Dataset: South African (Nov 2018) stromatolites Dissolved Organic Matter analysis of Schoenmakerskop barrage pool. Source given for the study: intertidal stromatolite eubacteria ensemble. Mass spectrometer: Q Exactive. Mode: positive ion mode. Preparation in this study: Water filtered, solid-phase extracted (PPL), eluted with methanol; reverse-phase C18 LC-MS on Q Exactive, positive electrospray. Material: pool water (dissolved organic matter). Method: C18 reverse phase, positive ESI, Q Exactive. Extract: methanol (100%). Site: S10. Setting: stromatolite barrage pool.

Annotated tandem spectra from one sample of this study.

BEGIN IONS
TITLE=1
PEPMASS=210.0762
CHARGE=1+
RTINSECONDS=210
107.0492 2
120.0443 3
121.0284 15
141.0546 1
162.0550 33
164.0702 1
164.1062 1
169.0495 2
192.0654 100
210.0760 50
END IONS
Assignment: Likely formula C10H11NO4 ([M+H]+, ion C10H12NO4+).
Peak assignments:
- 210.0760 = precursor
- 192.0654 = C10H10NO3+ (loss of H2O)
- 162.0550 = C9H8NO2+ (loss of CH4O2)
- 121.0284 = C7H5O2+ (loss of C3H7NO2)

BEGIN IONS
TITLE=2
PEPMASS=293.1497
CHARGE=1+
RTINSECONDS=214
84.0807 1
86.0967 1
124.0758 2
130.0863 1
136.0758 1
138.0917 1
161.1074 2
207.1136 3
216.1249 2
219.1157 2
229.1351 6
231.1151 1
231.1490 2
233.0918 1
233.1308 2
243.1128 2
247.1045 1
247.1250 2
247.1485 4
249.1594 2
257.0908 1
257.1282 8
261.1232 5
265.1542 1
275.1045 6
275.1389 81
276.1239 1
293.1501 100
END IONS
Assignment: Composition C15H21N2O4+; not identified further.
Peak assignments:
- 293.1501 = precursor
- 275.1389 = C15H19N2O3+ (loss of H2O)
- 261.1232 = C14H17N2O3+ (loss of CH4O)
- 257.1282 = C15H17N2O2+ (loss of 2 H2O)
Possible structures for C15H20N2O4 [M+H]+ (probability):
- 0.56 Epiderstatin, CC1CC(C)C(O)=NC1=CC(=O)CC1CC(=O)N=C(O)C1
- 0.03 CC1(C)CC(=N)C(=C(O)CC2CC(=O)NC(=O)C2)C(=O)C1
- 0.41 something else

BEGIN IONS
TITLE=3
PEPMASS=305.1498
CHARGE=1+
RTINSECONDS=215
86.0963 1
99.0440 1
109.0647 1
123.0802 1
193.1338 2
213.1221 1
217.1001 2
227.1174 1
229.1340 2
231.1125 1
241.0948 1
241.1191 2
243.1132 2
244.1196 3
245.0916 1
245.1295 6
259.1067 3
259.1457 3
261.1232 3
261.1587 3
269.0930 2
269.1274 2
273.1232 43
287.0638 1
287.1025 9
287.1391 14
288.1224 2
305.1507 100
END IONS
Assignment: Composition C16H21N2O4+; not identified further.
Peak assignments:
- 305.1507 = precursor
- 287.1391 = C16H19N2O3+ (loss of H2O)
- 273.1232 = C15H17N2O3+ (loss of CH4O)
- 269.1274 = C16H17N2O2+ (loss of 2 H2O)
- 261.1232 = C14H17N2O3+ (loss of C2H4O)
- 243.1132 = C14H15N2O2+ (loss of C2H6O2)
- 241.1191 = C11H17N2O4+ (loss of C5H4)
- 229.1340 = C14H17N2O+ (loss of C2H4O3)
- 193.1338 = C11H17N2O+

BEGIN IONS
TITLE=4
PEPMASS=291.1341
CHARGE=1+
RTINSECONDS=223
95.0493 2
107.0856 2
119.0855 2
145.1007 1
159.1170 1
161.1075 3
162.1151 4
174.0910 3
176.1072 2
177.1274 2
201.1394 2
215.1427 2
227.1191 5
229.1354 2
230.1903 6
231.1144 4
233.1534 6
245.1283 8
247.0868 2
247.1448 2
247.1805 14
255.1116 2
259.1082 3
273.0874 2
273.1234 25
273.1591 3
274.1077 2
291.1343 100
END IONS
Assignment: Composition C15H19N2O4+; not identified further.
Peak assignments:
- 291.1343 = precursor
- 274.1077 = C15H16NO4+ (loss of NH3)
- 273.1234 = C15H17N2O3+ (loss of H2O)
- 259.1082 = C14H15N2O3+ (loss of CH4O)
- 247.1448 = C14H19N2O2+ (loss of CO2)
- 245.1283 = C14H17N2O2+ (loss of CH2O2)
- 201.1394 = C13H17N2+ (loss of C2H2O4)
- 177.1274 = C12H17O+
- 176.1072 = C11H14NO+
- 174.0910 = C11H12NO+
- 162.1151 = C10H14N2+•
- 161.1075 = C10H13N2+
- 159.1170 = C12H15+
- 145.1007 = C11H13+
- 119.0855 = C9H11+
- 107.0856 = C8H11+
- 95.0493 = C6H7O+

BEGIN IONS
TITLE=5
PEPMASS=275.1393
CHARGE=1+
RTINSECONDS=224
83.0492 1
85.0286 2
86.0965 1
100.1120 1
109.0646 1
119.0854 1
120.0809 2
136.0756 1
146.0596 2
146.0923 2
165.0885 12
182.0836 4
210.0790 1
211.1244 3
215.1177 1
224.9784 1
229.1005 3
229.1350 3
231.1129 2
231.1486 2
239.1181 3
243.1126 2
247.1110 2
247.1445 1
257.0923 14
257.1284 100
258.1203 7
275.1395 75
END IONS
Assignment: Composition C15H19N2O3+; not identified further.
Peak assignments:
- 275.1395 = precursor
- 257.1284 = C15H17N2O2+ (loss of H2O)

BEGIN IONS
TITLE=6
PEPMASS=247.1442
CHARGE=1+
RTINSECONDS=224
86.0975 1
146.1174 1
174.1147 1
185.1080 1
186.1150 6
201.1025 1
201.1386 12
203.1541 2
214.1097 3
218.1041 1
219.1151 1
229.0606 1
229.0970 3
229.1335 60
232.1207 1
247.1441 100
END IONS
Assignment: Composition C14H19N2O2+; not identified further.
Peak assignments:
- 247.1441 = precursor
- 229.1335 = C14H17N2O+ (loss of H2O)
- 201.1386 = C13H17N2+ (loss of CH2O2)
- 186.1150 = C12H14N2+•

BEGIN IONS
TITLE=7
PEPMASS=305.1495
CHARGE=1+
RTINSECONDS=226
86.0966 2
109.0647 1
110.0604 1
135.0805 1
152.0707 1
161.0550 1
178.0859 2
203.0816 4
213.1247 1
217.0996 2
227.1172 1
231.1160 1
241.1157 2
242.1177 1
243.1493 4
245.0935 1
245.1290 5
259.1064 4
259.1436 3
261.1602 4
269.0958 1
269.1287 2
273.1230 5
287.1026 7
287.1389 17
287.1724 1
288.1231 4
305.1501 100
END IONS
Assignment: Composition C16H21N2O4+; not identified further.
Peak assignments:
- 305.1501 = precursor
- 288.1231 = C16H18NO4+ (loss of NH3)
- 287.1389 = C16H19N2O3+ (loss of H2O)
- 273.1230 = C15H17N2O3+ (loss of CH4O)
- 269.1287 = C16H17N2O2+ (loss of 2 H2O)
- 261.1602 = C15H21N2O2+ (loss of CO2)
- 259.1436 = C15H19N2O2+ (loss of CH2O2)
- 245.1290 = C14H17N2O2+ (loss of C2H4O2)
- 243.1493 = C15H19N2O+ (loss of CH2O3)
- 242.1177 = C15H16NO2+ (loss of CH5NO2)
- 227.1172 = C14H15N2O+ (loss of C2H6O3)
- 203.0816 = C11H11N2O2+
- 178.0859 = C10H12NO2+
- 161.0550 = C5H9N2O4+
- 152.0707 = C8H10NO2+
- 135.0805 = C9H11O+
- 110.0604 = C6H8NO+
- 109.0647 = C7H9O+
- 86.0966 = C5H12N+

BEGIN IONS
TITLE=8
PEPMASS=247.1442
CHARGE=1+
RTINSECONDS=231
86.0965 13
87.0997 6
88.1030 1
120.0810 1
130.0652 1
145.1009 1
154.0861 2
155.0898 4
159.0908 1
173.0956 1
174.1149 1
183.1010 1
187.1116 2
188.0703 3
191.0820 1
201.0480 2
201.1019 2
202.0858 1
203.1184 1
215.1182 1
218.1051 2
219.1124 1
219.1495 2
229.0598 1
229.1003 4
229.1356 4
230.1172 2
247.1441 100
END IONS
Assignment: Composition C14H19N2O2+; not identified further.
Peak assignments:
- 247.1441 = precursor
- 230.1172 = C14H16NO2+ (loss of NH3)
- 219.1495 = C13H19N2O+ (loss of CO)
- 219.1124 = C12H15N2O2+ (loss of C2H4)
- 218.1051 = C12H14N2O2+•
- 215.1182 = C13H15N2O+ (loss of CH4O)
- 203.1184 = C12H15N2O+ (loss of C2H4O)
- 202.0858 = C12H12NO2+ (loss of C2H7N)
- 201.1019 = C12H13N2O+ (loss of C2H6O)
- 191.0820 = C10H11N2O2+ (loss of C4H8)
- 188.0703 = C11H10NO2+ (loss of C3H9N)
- 187.1116 = C13H15O+ (loss of CH4N2O)
- 174.1149 = C11H14N2+•
- 173.0956 = C12H13O+ (loss of C2H6N2O)
- 159.0908 = C10H11N2+ (loss of C4H8O2)
- 154.0861 = C8H12NO2+ (loss of C6H7N)
- 145.1009 = C11H13+
- 130.0652 = C9H8N+
- 120.0810 = C8H10N+
- 86.0965 = C5H12N+
